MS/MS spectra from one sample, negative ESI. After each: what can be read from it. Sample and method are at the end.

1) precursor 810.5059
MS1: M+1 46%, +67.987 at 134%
pico 303.2330 intens. 1000 (C20H31O2-)
pico 301.2182 intens. 383 (C20H29O2-)
pico 241.2179 intens. 314 (C15H29O2-)
pico 327.2341 intens. 191 (C22H31O2-)
pico 78.9579 intens. 182
pico 283.2442 intens. 169 (C21H31-)
pico 59.0128 intens. 136
pico 60.9272 intens. 126
pico 140.0110 intens. 108
pico 196.0378 intens. 108 (C9H8O5-•)
Call: Level 3: PE 42:10 | C47H74NO8P | [M-H]-. Only the total of carbons and double bonds is known. Elutes at 529 s.

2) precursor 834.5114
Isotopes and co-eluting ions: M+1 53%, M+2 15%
pico 327.2332 intens. 1000
pico 283.2432 intens. 531 (C21H31-)
pico 60.9268 intens. 234
pico 301.7041 intens. 223
pico 140.0110 intens. 208
pico 78.9579 intens. 176
pico 59.0130 intens. 137
pico 196.0381 intens. 112 (C5H11NO5P-)
pico 511.4525 intens. 110 (C35H59O2-)
pico 438.2535 intens. 89
Call: Fragments are those of a phosphatidylethanolamine. Mass fits PE 22:6_22:6, C49H74NO8P, as [M-H]-. Double-bond positions are not determined. Elutes at 521 s.

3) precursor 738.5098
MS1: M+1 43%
pico 277.2181 intens. 1000 (C18H29O2-)
pico 253.2175 intens. 711 (C16H29O2-)
pico 249.1861 intens. 164 (C16H25O2-)
pico 281.2495 intens. 132 (C18H33O2-)
pico 78.9580 intens. 105
pico 168.0429 intens. 89 (C4H11NO4P-)
pico 702.1113 intens. 72
pico 224.0698 intens. 71 (C7H15NO5P-)
pico 277.2507 intens. 68
pico 60.9277 intens. 61
Call: Likely formula C41H74NO8P ([M-H]-, ion C41H73NO8P-). Likely class: Glycerophospholipids. Estimated probability 0.94. Elutes at 516 s.
Chance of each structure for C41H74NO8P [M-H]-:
  23% CCC=CCC=CCC=CCCCCCCCC(=O)OC(COC(=O)CCCCCCCC=CCCCCCC)COP(=O)(O)OCCN(C)C
  16% CCC=CCC=CCC=CCCCCCCCC(=O)OCC(COP(=O)(O)OCCN(C)C)OC(=O)CCCCCCCC=CCCCCCC
  61% none of these

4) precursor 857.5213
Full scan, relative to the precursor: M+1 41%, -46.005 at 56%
pico 281.2489 intens. 1000 (C18H33O2-)
pico 241.0124 intens. 731 (C6H10O8P-)
pico 277.2176 intens. 699 (C18H29O2-)
pico 279.2333 intens. 528 (C18H31O2-)
pico 78.9581 intens. 471
pico 152.9954 intens. 396
pico 857.5190 intens. 385 (C45H78O13P- precursor)
pico 60.9263 intens. 147
pico 96.9686 intens. 136
pico 223.0016 intens. 131 (C6H8O7P-)
Call: phosphatidylinositol; PI 36:4; C45H79O13P; [M-H]-. Elutes at 521 s.

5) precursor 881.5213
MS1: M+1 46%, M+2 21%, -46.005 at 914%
pico 281.2487 intens. 1000 (C18H33O2-)
pico 241.0121 intens. 680 (C6H10O8P-)
pico 78.9581 intens. 520
pico 152.9951 intens. 512
pico 301.2171 intens. 376 (C20H29O2-)
pico 881.5192 intens. 350 (C47H78O13P- precursor)
pico 96.9686 intens. 190
pico 223.0022 intens. 140 (C6H8O7P-)
pico 417.2403 intens. 118
pico 701.9910 intens. 106
Call: PI 18:1_20:5, C47H79O13P, [M-H]-; phosphatidylinositol by its class-specific fragments. Elutes at 521 s.

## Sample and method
Organism: Danio rerio
Mass spectrometer: Thermo Q Exactive HF-X Orbitrap
Study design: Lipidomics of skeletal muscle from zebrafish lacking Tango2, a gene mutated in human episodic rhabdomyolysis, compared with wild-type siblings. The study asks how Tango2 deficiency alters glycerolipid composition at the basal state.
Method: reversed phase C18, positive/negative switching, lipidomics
Material: muscle
Time: 4 weeks
Genotype: tango2 mutant
This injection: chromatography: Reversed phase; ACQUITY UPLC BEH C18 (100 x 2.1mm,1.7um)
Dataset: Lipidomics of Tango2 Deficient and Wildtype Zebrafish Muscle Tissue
